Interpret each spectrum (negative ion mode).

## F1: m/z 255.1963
57.0342[10] C3H5O-
67.0194[8] C4H3O-
87.0086[11] C3H3O3-
173.0466[7]
255.1975[100] precursor
ID: The ion is C15H27O3-. Confidence 0.97. Retention 16.1 min. Energy setting: 30.

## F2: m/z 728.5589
267.2327[60] C17H31O2-
279.2328[100] C18H31O2-
281.2501[19]
310.9790[6]
435.7886[6]
453.0677[7]
563.0015[7]
728.5537[22] precursor
ID: C41H79NO7P-; most likely C41H80NO7P as [M-H]-. No structure assigned. Confidence 0.97. Retention 16.1 min. Energy setting: 30.

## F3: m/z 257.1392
56.0038[24]
57.0346[33] C3H5O-
73.0296[36] C3H5O2-
87.0091[41] C3H3O3-
113.0610[34] C6H9O2-
135.8920[29]
153.0925[27] C9H13O2-
213.1119[32]
257.1395[100] precursor
ID: The ion is C13H21O5-. Confidence 0.99. Retention 16.1 min. Energy setting: 30.

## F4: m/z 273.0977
55.0439[23]
56.0845[23]
57.0346[29] C3H5O-
59.0138[100] C2H3O2-
87.0091[44] C3H3O3-
99.0277[21]
113.9348[27]
123.1222[20]
125.0602[21] C7H9O2-
213.0771[64] C10H13O5- loss of C2H4O2
228.1807[25]
256.1401[22]
273.0981[57] precursor
ID: The ion is C12H17O7-. Confidence 0.99. Retention 16.1 min. Energy setting: 30.

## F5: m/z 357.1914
59.0138[100] C2H3O2-
87.0084[52] C3H3O3-
99.0962[21]
143.0711[38] C7H11O3-
329.3655[22]
357.1868[29]
ID: Tentative composition C18H29O7-. Confidence 0.85. Retention 16.1 min. Energy setting: 30.

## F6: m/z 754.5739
293.2495[6] C19H33O2-
305.2487[100] C20H33O2-
305.2939[3]
306.2539[7]
448.3199[4] C23H47NO5P-
466.3290[10] C23H49NO6P-
754.5761[12] precursor
ID: C43H81NO7P-; most likely C43H82NO7P as [M-H]-. No structure assigned. Confidence 0.98. Retention 16.1 min. Energy setting: 30.

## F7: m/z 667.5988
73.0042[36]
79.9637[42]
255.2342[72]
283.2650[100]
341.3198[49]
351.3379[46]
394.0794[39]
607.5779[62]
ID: Unassigned. Retention 16.1 min. Energy setting: 30.

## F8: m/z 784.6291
89.0243[73] C3H5O3-
101.0242[60] C4H5O3-
113.0243[34] C5H5O3-
119.0348[55] C4H7O4-
143.0357[8] C6H7O4-
179.0558[17] C6H11O6-
266.2483[15] C17H32NO-
309.3156[15] C21H41O-
355.3230[9]
380.3519[16]
604.5678[100] C39H74NO3-
605.5718[8]
622.5787[56] C39H76NO4-
784.6312[47] precursor
ID: [M-H]- of HexCer 39:1;O3, C45H87NO9. Confidence 0.92. Retention 16.2 min. Energy setting: 30.

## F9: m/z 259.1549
57.0346[18] C3H5O-
59.0139[53] C2H3O2-
73.0295[26] C3H5O2-
87.0088[100] C3H3O3-
97.9212[16]
99.0445[18] C5H7O2-
111.0820[18] C7H11O-
143.0713[20] C7H11O3-
203.0813[18]
206.8452[18]
259.1531[33] precursor
ID: The ion is C13H23O5-. Confidence 1.00. Retention 16.1 min. Energy setting: 30.

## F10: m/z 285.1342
57.0347[33] C3H5O-
59.0139[100] C2H3O2-
87.0088[42] C3H3O3-
ID: The ion is C14H21O6-. Confidence 0.97. Retention 16.2 min. Energy setting: 30.

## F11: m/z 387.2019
59.0138[100] C2H3O2-
87.0090[22] C3H3O3-
126.0705[18]
141.0561[20] C7H9O3-
143.0713[23] C7H11O3-
202.8526[18]
237.1831[19]
267.8345[17]
387.2016[45] precursor
ID: The ion is C19H31O8-. Confidence 0.99. Retention 16.1 min. Energy setting: 30.

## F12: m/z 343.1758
54.0195[36]
59.0139[100] C2H3O2-
67.8967[42]
78.0401[36]
87.0086[49] C3H3O3-
ID: The ion is C17H27O7-. Confidence 0.91. Retention 16.1 min. Energy setting: 30.

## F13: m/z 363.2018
57.0347[70] C3H5O-
59.0139[100] C2H3O2-
91.9515[41]
99.0455[53] C5H7O2-
113.0608[48] C6H9O2-
ID: The ion is C17H31O8-. Confidence 0.94. Retention 16.2 min. Energy setting: 30.

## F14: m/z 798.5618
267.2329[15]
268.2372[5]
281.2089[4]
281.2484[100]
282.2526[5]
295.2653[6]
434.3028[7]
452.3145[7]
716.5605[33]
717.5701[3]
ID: No confident match or formula. Retention 16.1 min. Energy setting: 30.

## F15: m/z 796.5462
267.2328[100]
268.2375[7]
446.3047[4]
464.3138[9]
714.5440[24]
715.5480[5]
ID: No annotation. Retention 16.1 min. Energy setting: 30.

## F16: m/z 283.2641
83.0500[1] C5H7O-
99.0450[1] C5H7O2-
283.2641[100] precursor
ID: The ion is C18H35O2-. May be an in-source fragment. Confidence 1.00. Retention 16.1 min. Energy setting: 30.

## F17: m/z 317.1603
57.0345[26] C3H5O-
59.0139[100] C2H3O2-
73.0295[22] C3H5O2-
87.0087[32] C3H3O3-
99.0452[64] C5H7O2-
113.0613[21] C6H9O2-
257.1396[27] C13H21O5- loss of C2H4O2
317.1604[37] precursor
ID: The ion is C15H25O7-. Confidence 0.92. Retention 16.1 min. Energy setting: 30.

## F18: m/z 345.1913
57.0346[20] C3H5O-
59.0137[100] C2H3O2-
87.0087[33] C3H3O3-
113.0609[25] C6H9O2-
218.0724[19]
309.7109[17]
ID: The ion is C17H29O7-. Confidence 0.98. Retention 16.1 min. Energy setting: 30.

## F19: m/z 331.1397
59.0138[100] C2H3O2-
75.0092[9] C2H3O3-
87.0089[17] C3H3O3-
92.8859[8]
97.0652[8] C6H9O-
113.0604[9] C6H9O2-
271.1180[13] C13H19O6- loss of C2H4O2
ID: The ion is C15H23O8-. Confidence 0.99. Retention 16.1 min. Energy setting: 30.

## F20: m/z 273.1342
57.0347[30] C3H5O-
59.0137[93] C2H3O2-
87.0087[65] C3H3O3-
143.0717[22] C7H11O3-
155.1294[21]
213.0763[95] C10H13O5- loss of C3H8O
273.1346[100] precursor
ID: The ion is C13H21O6-. Confidence 1.00. Retention 16.1 min. Energy setting: 30.

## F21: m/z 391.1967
53.9329[17]
57.0345[20] C3H5O-
59.0139[100] C2H3O2-
87.0091[23] C3H3O3-
ID: The ion is C18H31O9-. Confidence 0.96. Retention 16.1 min. Energy setting: 30.

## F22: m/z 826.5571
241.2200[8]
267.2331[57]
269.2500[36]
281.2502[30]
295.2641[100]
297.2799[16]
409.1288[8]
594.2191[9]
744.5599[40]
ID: Not annotated. Retention 16.1 min. Energy setting: 30.

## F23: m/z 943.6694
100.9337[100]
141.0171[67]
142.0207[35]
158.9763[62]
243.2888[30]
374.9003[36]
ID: Not annotated. Retention 16.2 min. Energy setting: 30.

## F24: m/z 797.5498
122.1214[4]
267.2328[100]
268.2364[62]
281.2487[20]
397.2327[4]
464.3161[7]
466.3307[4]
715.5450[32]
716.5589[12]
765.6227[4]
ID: No confident match or formula. Retention 16.2 min. Energy setting: 30.

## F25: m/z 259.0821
59.0139[76] C2H3O2-
87.0087[100] C3H3O3-
99.0458[23] C5H7O2-
111.0809[27] C7H11O-
ID: The ion is C11H15O7-. Confidence 0.99. Retention 16.1 min. Energy setting: 30.

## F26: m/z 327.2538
57.0345[22] C3H5O-
59.0138[33] C2H3O2-
327.2553[100] precursor
ID: The ion is C19H35O4-. Confidence 0.98. Retention 16.1 min. Energy setting: 30.

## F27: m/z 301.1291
59.0137[100] C2H3O2-
87.0087[43] C3H3O3-
87.0453[36] C4H7O2-
121.0298[31] C7H5O2-
139.9901[20]
240.7704[25]
301.1287[44] precursor
ID: The ion is C14H21O7-. Confidence 0.95. Retention 16.1 min. Energy setting: 30.

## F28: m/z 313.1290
59.0138[100] C2H3O2-
91.0222[27]
123.8300[21]
223.2155[21]
313.1304[23] precursor
ID: The ion is C15H21O7-. Another ion of the same compound would help confirm this. Confidence 0.95. Retention 16.1 min. Energy setting: 30.

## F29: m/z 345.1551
59.0137[100] C2H3O2-
76.9096[17]
87.0091[25] C3H3O3-
88.9442[16]
113.0608[23] C6H9O2-
317.1662[17]
345.1560[22] precursor
ID: The ion is C16H25O8-. Confidence 0.97. Retention 16.1 min. Energy setting: 30.

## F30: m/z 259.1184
57.0347[19] C3H5O-
59.0138[89] C2H3O2-
87.0086[100] C3H3O3-
97.0662[19] C6H9O-
101.0248[17] C4H5O3-
143.0710[28] C7H11O3-
259.1195[99] precursor
ID: The ion is C12H19O6-. Confidence 1.00. Retention 16.1 min. Energy setting: 30.

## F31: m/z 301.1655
59.0138[100] C2H3O2-
87.0090[53] C3H3O3-
99.0456[27] C5H7O2-
108.9301[22]
210.8469[23]
244.7330[22]
301.1674[37] precursor
ID: The ion is C15H25O6-. Confidence 0.99. Retention 16.1 min. Energy setting: 30.

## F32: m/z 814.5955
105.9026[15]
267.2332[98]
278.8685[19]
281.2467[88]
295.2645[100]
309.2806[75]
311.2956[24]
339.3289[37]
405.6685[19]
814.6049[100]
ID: No confident match or formula. Retention 16.2 min. Energy setting: 30.

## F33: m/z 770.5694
113.8794[4]
140.0121[10] C2H7NO4P-
172.0618[4]
196.0383[4] C5H11NO5P-
281.2492[26] C18H33O2-
283.2651[21] C18H35O2-
295.2645[100] C19H35O2-
296.2683[9]
307.2645[74] C20H35O2-
308.2679[4]
309.2813[8]
345.9093[4]
492.3075[7]
770.5710[22] precursor
ID: Level 3: PE 19:1_19:1 | C43H82NO8P | [M-H]-. Retention 16.1 min. Energy setting: 30.

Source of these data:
Species: Caenorhabditis elegans
Mass spectrometer: Thermo Orbitrap ID-X Tribrid
Preparation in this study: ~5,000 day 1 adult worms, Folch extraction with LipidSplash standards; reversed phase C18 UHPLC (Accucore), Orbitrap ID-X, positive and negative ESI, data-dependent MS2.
Method: negative mode lipidomics, C18
Time: day 1 adult
Genotype: osm-8(dr170) mutant
Medium: NGM plates with OP50, 51 mM NaCl
Material: whole worms (day 1 adults)
Title: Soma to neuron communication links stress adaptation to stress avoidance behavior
